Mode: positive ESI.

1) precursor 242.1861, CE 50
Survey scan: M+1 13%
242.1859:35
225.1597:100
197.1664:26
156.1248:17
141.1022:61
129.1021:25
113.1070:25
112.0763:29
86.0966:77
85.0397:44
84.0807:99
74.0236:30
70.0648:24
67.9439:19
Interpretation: Main product ions: 225.1597 C12H21N2O2+, 141.1022 C7H13N2O+, 86.0966 C5H12N+, 84.0807 C5H10N+. C12H24N3O2+; most likely C12H23N3O2 as [M+H]+. No structure assigned. Retention 13.5 min.
Structure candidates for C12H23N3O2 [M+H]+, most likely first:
  3-(4-aminobutyl)-6-(2-methylpropyl)piperazine-2,5-dione, CC(C)CC1NC(=O)C(CCCCN)NC1=O 23%
  3-(4-aminobutyl)-6-[(2S)-butan-2-yl]piperazine-2,5-dione, CCC(C)C1NC(=O)C(CCCCN)NC1=O (in silico) 4%
  other 73%

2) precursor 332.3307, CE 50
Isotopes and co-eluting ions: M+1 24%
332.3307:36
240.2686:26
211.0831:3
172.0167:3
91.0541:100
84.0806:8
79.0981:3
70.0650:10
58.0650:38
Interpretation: Fragments: 240.2686 C16H34N+, 91.0541 C7H7+, 58.0650 C3H8N+. [M]+ of C23H42N: Benzyl-dimethyl-tetradecylammonium, CCCCCCCCCCCCCC[N+](C)(C)Cc1ccccc1, or an isomer much like it. Retention 13.5 min.
Structure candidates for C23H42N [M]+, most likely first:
  Benzyl-dimethyl-tetradecylammonium, CCCCCCCCCCCCCC[N+](C)(C)Cc1ccccc1 96%
  other 4%

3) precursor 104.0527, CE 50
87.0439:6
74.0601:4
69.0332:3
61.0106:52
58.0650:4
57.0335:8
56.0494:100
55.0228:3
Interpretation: Fragment formulas: 61.0106 C2H5S+, 58.0650 C3H8N+, 56.0494 C3H6N+. Composition C4H10NS+; not identified further. May be an in-source fragment. Retention 13.5 min.

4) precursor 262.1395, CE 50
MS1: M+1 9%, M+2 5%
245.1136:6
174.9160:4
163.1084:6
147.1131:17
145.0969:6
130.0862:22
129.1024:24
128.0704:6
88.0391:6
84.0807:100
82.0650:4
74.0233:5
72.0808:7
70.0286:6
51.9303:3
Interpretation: Fragments: 130.0862 C6H12NO2+, 129.1024 C6H13N2O+, 84.0807 C5H10N+. C10H20N3O5+; most likely C10H19N3O5 as [M+H]+. No structure assigned. Retention 13.5 min.

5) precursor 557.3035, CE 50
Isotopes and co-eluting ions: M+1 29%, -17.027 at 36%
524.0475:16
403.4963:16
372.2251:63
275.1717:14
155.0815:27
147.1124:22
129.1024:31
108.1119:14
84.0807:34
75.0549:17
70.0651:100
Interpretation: Assigned ions: 129.1024 C6H13N2O+, 84.0807 C5H10N+, 70.0651 C4H8N+. C23H41N8O8+; most likely C23H40N8O8 as [M+H]+. No structure assigned. Retention 13.5 min.

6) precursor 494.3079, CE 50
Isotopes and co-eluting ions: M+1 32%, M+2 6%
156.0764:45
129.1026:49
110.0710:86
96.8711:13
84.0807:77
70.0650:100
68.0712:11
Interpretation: Peaks explained: 129.1026 C6H13N2O+, 110.0710 C5H8N3+, 84.0807 C5H10N+, 70.0650 C4H8N+. Composition C23H40N7O5+; not identified further. Retention 13.5 min.

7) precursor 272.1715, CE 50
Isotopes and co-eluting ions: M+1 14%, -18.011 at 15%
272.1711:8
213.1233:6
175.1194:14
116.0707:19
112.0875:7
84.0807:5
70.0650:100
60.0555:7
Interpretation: Fragment formulas: 116.0707 C5H10NO2+, 70.0650 C4H8N+. C11H22N5O3+; most likely C11H21N5O3 as [M+H]+. No structure assigned. Retention 13.5 min.
Structure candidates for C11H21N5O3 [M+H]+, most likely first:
  NC(N)=NCCCC(N)C(=O)N1CCCC1C(=O)O 40%
  Prolylarginine, N=C(N)NCCCC(NC(=O)C1CCCN1)C(=O)O 7%
  other 53%

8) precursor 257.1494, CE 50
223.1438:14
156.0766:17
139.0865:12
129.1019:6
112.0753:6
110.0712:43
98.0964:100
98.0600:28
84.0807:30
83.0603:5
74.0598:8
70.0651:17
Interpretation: Peaks explained: 98.0964 C6H12N+, 98.0600 C5H8NO+, 84.0807 C5H10N+, 70.0651 C4H8N+. Composition C12H21N2O4+; not identified further. Retention 13.5 min.
Structure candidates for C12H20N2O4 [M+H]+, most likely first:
  CCC(C)C(NC(=O)CN1CCCC1=O)C(=O)O 10%
  CC(C)CC(NC(=O)C1CCCN1C=O)C(=O)O (in silico) 6%
  CCC(C)C(NC(=O)C1CCCN1C=O)C(=O)O (in silico) 5%
  CC(C)CC(NC(=O)CN1CCCC1=O)C(=O)O 3%
  other 76%

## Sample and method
Source: Escherichia coli
MS platform: Thermo Orbitrap Exploris 240
Material: culture supernatant
Strain: clinical isolate
Dose: 4x MIC
Time: 4 h
Dataset: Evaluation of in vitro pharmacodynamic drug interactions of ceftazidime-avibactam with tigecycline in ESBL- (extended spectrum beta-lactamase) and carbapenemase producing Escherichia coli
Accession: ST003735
